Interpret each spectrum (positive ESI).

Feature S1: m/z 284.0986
{"peaks": [[152.0569,100,"C5H6N5O+"],[242.0176,13],[146.1105,13],[173.0340,13,"C9H5N2O2+"],[227.1808,12],[249.0090,11],[115.0767,10],[153.0603,10],[248.1600,10],[153.0410,10,"C5H5N4O2+"],[210.9845,9],[131.9307,9],[135.0282,9,"C4H7O5+"],[83.0859,8,"C6H11+"],[203.9355,8],[264.1008,8],[264.8911,8],[185.1490,7],[191.1702,7],[234.9471,7],[260.1600,7],[166.9782,6],[241.9189,6]]}
Assignment: Composition C10H14N5O5+; not identified further. Confidence 0.93. tR 56 s.
Structure candidates for C10H13N5O5 [M+H]+, most likely first: Crotonoside, Nc1nc(O)nc2c1ncn2C1OC(CO)C(O)C1O: 11%; Guanosine, Nc1nc2c(ncn2C2OC(CO)C(O)C2O)c(=O)[nH]1: 3%; none of these: 86%

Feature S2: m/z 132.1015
{"peaks": [[132.1011,100,"C6H14NO2+ precursor"],[86.0959,100,"C5H12N+ (CH2O2 lost)"],[90.0540,5,"C3H8NO2+ (C3H6 lost)"]]}
Assignment: Likely formula C6H13NO2 ([M+H]+, ion C6H14NO2+). Confidence 0.99. tR 24 s.
Structure candidates for C6H13NO2 [M+H]+, most likely first: 2-(propylamino)propanoic acid, CCCNC(C)C(=O)O: 8%; Leucine, CC(C)CC(N)C(=O)O: 8%; none of these: 84%

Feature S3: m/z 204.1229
{"peaks": [[204.1210,100,"C9H18NO4+ precursor"],[158.1168,88,"C8H16NO2+ (CH2O2 lost)"],[144.1022,19,"C7H14NO2+ (C2H4O2 lost)"],[174.9809,11],[181.0150,11],[140.1099,11],[127.0272,9],[199.0040,9],[82.9195,8],[158.0126,8],[121.0109,8],[145.0510,7],[130.0672,6],[159.0358,6],[112.9761,6],[160.0220,6],[158.0608,6],[147.0592,5],[187.0994,5],[192.9772,5],[88.0394,5,"C3H6NO2+"],[151.9979,5],[162.9753,5],[157.0706,5],[116.1043,4],[180.9504,4],[180.9831,4]]}
Assignment: Composition C9H18NO4+; not identified further. Confidence 1.00. tR 46 s.

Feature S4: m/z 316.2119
{"peaks": [[316.2116,100,"C16H30NO5+ precursor"],[144.0652,76,"C6H10NO3+"],[204.0866,24,"C8H14NO5+"],[158.0811,13,"C7H12NO3+"],[116.0704,6,"C5H10NO2+"],[270.2063,5,"C15H28NO3+ (CH2O2 lost)"],[145.0681,4]]}
Assignment: Likely formula C16H29NO5 ([M+H]+, ion C16H30NO5+). Confidence 0.99. tR 161 s.

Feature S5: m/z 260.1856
{"peaks": [[260.1857,100,"C13H26NO4+ precursor"],[85.0275,26,"C4H5O2+"],[201.1123,11,"C10H17O4+ (C3H9N lost)"],[223.0460,5],[167.0253,3],[166.9770,3],[149.0101,3],[99.0784,2],[235.7893,2],[145.1065,1],[144.0918,1],[238.0407,1],[142.9483,1],[201.0823,1],[199.0647,1],[100.1097,1],[172.9861,1]]}
Assignment: Composition C13H26NO4+; not identified further. Confidence 0.99. tR 130 s.

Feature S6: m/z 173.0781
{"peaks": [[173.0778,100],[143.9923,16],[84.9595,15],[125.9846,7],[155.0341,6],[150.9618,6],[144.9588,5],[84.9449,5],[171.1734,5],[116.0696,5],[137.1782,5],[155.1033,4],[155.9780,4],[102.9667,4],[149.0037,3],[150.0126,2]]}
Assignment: Unassigned. tR 46 s.

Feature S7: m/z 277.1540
{"peaks": [[160.0744,100,"C10H10NO+"],[277.1524,49,"C15H21N2O3+ precursor"],[161.0771,14],[130.0880,7],[148.0752,6,"C9H10NO+"],[188.0632,5],[79.0193,4],[115.0553,4],[132.0467,4],[275.2119,4]]}
Assignment: Likely formula C15H20N2O3 ([M+H]+, ion C15H21N2O3+). Confidence 0.98. tR 117 s.
Structure candidates for C15H20N2O3 [M+H]+, most likely first: butyl N-[2-(5-hydroxy-1H-indol-3-yl)ethyl]carbamate, CCCCOC(=O)NCCc1c[nH]c2ccc(O)cc12: 8%; 3-hydroxybutyroyl 5-methoxytryptamine, COc1ccc2[nH]cc(CCNC(=O)CC(C)O)c2c1: 7%; tert-butyl N-[2-(5-hydroxy-1H-indol-3-yl)ethyl]carbamate, CC(C)(C)OC(=O)NCCc1c[nH]c2ccc(O)cc12: 3%; CC(C)OCC(=O)NCCc1c[nH]c2ccc(O)cc12: 3%; none of these: 79%

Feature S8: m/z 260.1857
{"peaks": [[260.1847,100,"C13H26NO4+ precursor"],[85.0289,16,"C4H5O2+"],[201.1108,9,"C10H17O4+ (C3H9N lost)"],[223.0489,7],[184.9904,3],[161.0276,2],[99.0805,1,"C6H11O+"],[174.9925,1],[167.0318,1],[216.0551,1],[149.0116,1],[192.0988,1],[159.0052,1],[194.9832,1],[230.1136,1],[198.9669,1],[199.0596,1],[202.1131,1],[156.9719,1],[145.0466,1],[158.9725,1],[186.9794,1],[256.1506,1],[151.1008,1],[85.0871,1],[196.9334,1],[249.0801,1]]}
Assignment: Composition C13H26NO4+; not identified further. Class: Fatty Acyls. Confidence 0.93. tR 132 s.

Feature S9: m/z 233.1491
{"peaks": [[233.1483,100,"C10H21N2O4+ precursor"],[130.0852,22,"C6H12NO2+"],[84.0795,14,"C5H10N+"],[173.1264,10],[142.0856,8,"C7H12NO2+ (C3H9NO2 lost)"],[98.0974,4],[131.0841,3],[156.0976,3],[188.1265,3,"C9H18NO3+ (CH3NO lost)"],[123.0741,3],[143.1172,2,"C7H15N2O+ (C3H6O3 lost)"],[215.1064,2],[104.0699,2,"C4H10NO2+"],[102.0945,2],[128.0684,2],[202.1098,2],[85.0765,2,"C4H9N2+"],[142.0484,2],[184.9455,2],[111.0405,1],[170.1168,1,"C9H16NO2+ (CH5NO2 lost)"],[179.1412,1],[203.0253,1],[116.1056,1,"C6H14NO+"],[186.9348,1],[215.1421,1],[216.1232,1],[133.0742,1]]}
Assignment: Likely formula C10H20N2O4 ([M+H]+, ion C10H21N2O4+). Confidence 0.95. tR 148 s.
Structure candidates for C10H20N2O4 [M+H]+, most likely first: Ethylenediamine-N,N'-di-a-butyric acid, CCC(NCCNC(CC)C(=O)O)C(=O)O: 10%; none of these: 90%

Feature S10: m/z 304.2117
{"peaks": [[304.2116,100,"C15H30NO5+ precursor"],[192.0862,25,"C7H14NO5+"],[132.0650,18,"C5H10NO3+"],[146.0806,10,"C6H12NO3+"],[174.0763,6,"C7H12NO4+"],[86.0591,4,"C4H8NO+"],[258.2056,3,"C14H28NO3+ (CH2O2 lost)"],[156.0637,2],[193.0891,2],[114.0549,1,"C5H8NO2+"],[128.0704,1,"C6H10NO2+"],[286.2007,1,"C15H28NO4+ (H2O lost)"],[133.0673,1]]}
Assignment: Likely formula C15H29NO5 ([M+H]+, ion C15H30NO5+). Class: Carboxylic acids and derivatives. Confidence 1.00. tR 162 s.

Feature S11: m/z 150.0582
{"peaks": [[150.0580,100,"C5H12NO2S+ precursor"],[104.0519,69,"C4H10NS+ (CH2O2 lost)"],[133.0306,62,"C5H9O2S+ (NH3 lost)"],[87.0263,11,"C4H7S+ (CH5NO2 lost)"],[102.0540,8,"C4H8NO2+ (CH4S lost)"],[136.0197,6],[128.0263,4],[135.0247,4],[119.0816,3],[110.9754,3],[138.0174,3]]}
Assignment: Best structure, with high confidence: Methionine, CSCCC(N)C(=O)O (C5H11NO2S, [M+H]+). Confidence 0.90. tR 25 s.
Structure candidates for C5H11NO2S [M+H]+, most likely first: Methionine, CSCCC(N)C(=O)O: 90%; none of these: 10%

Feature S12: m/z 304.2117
{"peaks": [[304.2115,100,"C15H30NO5+ precursor"],[192.0862,23,"C7H14NO5+"],[132.0647,16,"C5H10NO3+"],[146.0810,8,"C6H12NO3+"],[174.0754,5,"C7H12NO4+"],[258.2072,3],[86.0593,3,"C4H8NO+"],[193.0894,2],[114.0544,2,"C5H8NO2+"],[156.0651,1,"C7H10NO3+"],[128.0704,1,"C6H10NO2+"]]}
Assignment: Likely formula C15H29NO5 ([M+H]+, ion C15H30NO5+). Confidence 1.00. tR 161 s.

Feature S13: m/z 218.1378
{"peaks": [[218.1372,100,"C10H20NO4+ precursor"],[172.1320,50,"C9H18NO2+ (CH2O2 lost)"],[130.0855,13,"C6H12NO2+ (C4H8O2 lost)"],[102.0886,12],[84.0813,8,"C5H10N+"],[202.1105,6],[148.0606,5,"C5H10NO4+ (C5H10 lost)"],[126.0875,4],[132.9523,4],[84.9594,3],[179.0078,3],[184.0955,3,"C9H14NO3+ (CH6O lost)"],[153.9531,3],[207.0116,2]]}
Assignment: Composition C10H20NO4+; not identified further. Class: Carboxylic acids and derivatives. Confidence 0.98. tR 105 s.

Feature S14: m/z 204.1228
{"peaks": [[204.1225,100,"C9H18NO4+ precursor"],[85.0279,24,"C4H5O2+"],[145.0489,10,"C6H9O4+ (C3H9N lost)"],[113.0203,4],[144.1023,3]]}
Assignment: Composition C9H18NO4+; not identified further. Confidence 1.00. tR 21 s.

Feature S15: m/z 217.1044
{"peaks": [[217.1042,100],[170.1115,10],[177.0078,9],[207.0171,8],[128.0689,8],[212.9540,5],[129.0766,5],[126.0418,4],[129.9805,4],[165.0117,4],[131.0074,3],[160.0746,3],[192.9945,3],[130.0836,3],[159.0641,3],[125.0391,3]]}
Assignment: No annotation. tR 60 s.

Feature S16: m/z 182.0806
{"peaks": [[165.0538,100,"C9H9O3+ (NH3 lost)"],[136.0762,93],[182.0814,53,"C9H12NO3+ precursor"],[123.0446,35],[147.0456,20],[159.9693,15],[119.0461,14],[141.9562,12],[136.0541,9],[147.0173,6],[153.9260,5]]}
Assignment: Tyrosine, C9H11NO3, [M+H]+, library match (level 2). SMILES NC(Cc1ccc(O)cc1)C(=O)O. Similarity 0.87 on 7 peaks. tR 26 s.

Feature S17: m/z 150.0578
{"peaks": [[150.0578,100,"C5H12NO2S+ precursor"],[104.0524,46,"C4H10NS+ (CH2O2 lost)"],[133.0311,36,"C5H9O2S+ (NH3 lost)"],[102.0538,10,"C4H8NO2+ (CH4S lost)"],[87.0263,3,"C4H7S+ (CH5NO2 lost)"]]}
Assignment: Best structure, with high confidence: Methionine, CSCCC(N)C(=O)O (C5H11NO2S, [M+H]+). Confidence 0.91. tR 21 s.
Structure candidates for C5H11NO2S [M+H]+, most likely first: Methionine, CSCCC(N)C(=O)O: 91%; none of these: 9%

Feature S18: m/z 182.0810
{"peaks": [[136.0750,100,"C8H10NO+ (CH2O2 lost)"],[182.0807,85,"C9H12NO3+ precursor"],[165.0537,66,"C9H9O3+ (NH3 lost)"],[119.0494,22,"C8H7O+ (CH5NO2 lost)"],[123.0426,20,"C7H7O2+ (C2H5NO lost)"],[147.0432,13,"C9H7O2+ (H2O + NH3 lost)"],[166.0571,9],[137.0833,5],[159.9717,5]]}
Assignment: [M+H]+, C9H11NO3, NC(Cc1ccc(O)cc1)C(=O)O, Tyrosine [level 2]. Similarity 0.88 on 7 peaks. tR 23 s.

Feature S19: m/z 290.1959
{"peaks": [[290.1956,100,"C14H28NO5+ precursor"],[178.0706,48,"C6H12NO5+"],[118.0489,38,"C4H8NO3+"],[132.0648,16,"C5H10NO3+"],[244.1906,4,"C13H26NO3+ (CH2O2 lost)"],[90.0547,4,"C3H8NO2+"],[160.0622,2],[179.0745,2]]}
Assignment: Likely formula C14H27NO5 ([M+H]+, ion C14H28NO5+). Confidence 0.96. tR 160 s.

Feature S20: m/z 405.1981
{"peaks": [[173.1277,100,"C8H17N2O2+"],[205.0817,71,"C7H13N2O5+"],[201.1237,53],[405.1992,45,"C16H29N4O8+ precursor"],[316.1511,25],[86.0960,12,"C5H12N+"],[174.1303,8],[202.1261,6],[187.0707,6,"C7H11N2O4+"],[387.1869,6,"C16H27N4O7+ (H2O lost)"],[170.0442,5,"C7H8NO4+"],[188.0709,5],[206.0844,4]]}
Assignment: Likely formula C16H28N4O8 ([M+H]+, ion C16H29N4O8+). Class: Polypeptides. Confidence 0.97. tR 108 s.
Structure candidates for C16H28N4O8 [M+H]+, most likely first: CC(C)CC(NC(=O)C(N)CO)C(=O)NC(CC(=O)O)C(=O)NC(C)C(=O)O (in silico): 17%; none of these: 83%

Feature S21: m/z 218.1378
{"peaks": [[218.1379,100,"C10H20NO4+ precursor"],[172.1325,57,"C9H18NO2+ (CH2O2 lost)"],[130.0875,24],[126.0865,8],[131.0909,6],[176.1244,5],[102.0917,5,"C5H12NO+"],[173.1346,4],[103.0738,4],[172.2051,3],[84.0800,3,"C5H10N+"],[172.0878,3],[187.1195,3],[177.0166,3],[90.0574,3],[201.1270,3],[101.0024,2],[191.0240,2],[194.9457,2]]}
Assignment: Composition C10H20NO4+; not identified further. Confidence 0.98. tR 103 s.

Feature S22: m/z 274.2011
{"peaks": [[274.2011,100,"C14H28NO4+ precursor"],[162.0755,52,"C6H12NO4+"],[102.0545,23,"C4H8NO2+"],[116.0699,21,"C5H10NO2+"],[228.1948,5,"C13H26NO2+ (CH2O2 lost)"],[163.0790,4],[98.0611,2]]}
Assignment: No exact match. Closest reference: aminoadipic-acid-C10:0, CCCCCCCCCC(=O)NC(CCCC(=O)O)C(=O)O ([M+H]+ 316.2118), shifted by -42.0106 (-C2H2O). 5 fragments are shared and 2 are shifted. Ion C14H28NO4+, neutral C14H27NO4. The formula is firmer than the structure. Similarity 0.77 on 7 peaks. tR 161 s.

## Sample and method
Organism or sample type: Mus musculus
MS platform: maXis
Title: CalTech murine model autism study
Accession: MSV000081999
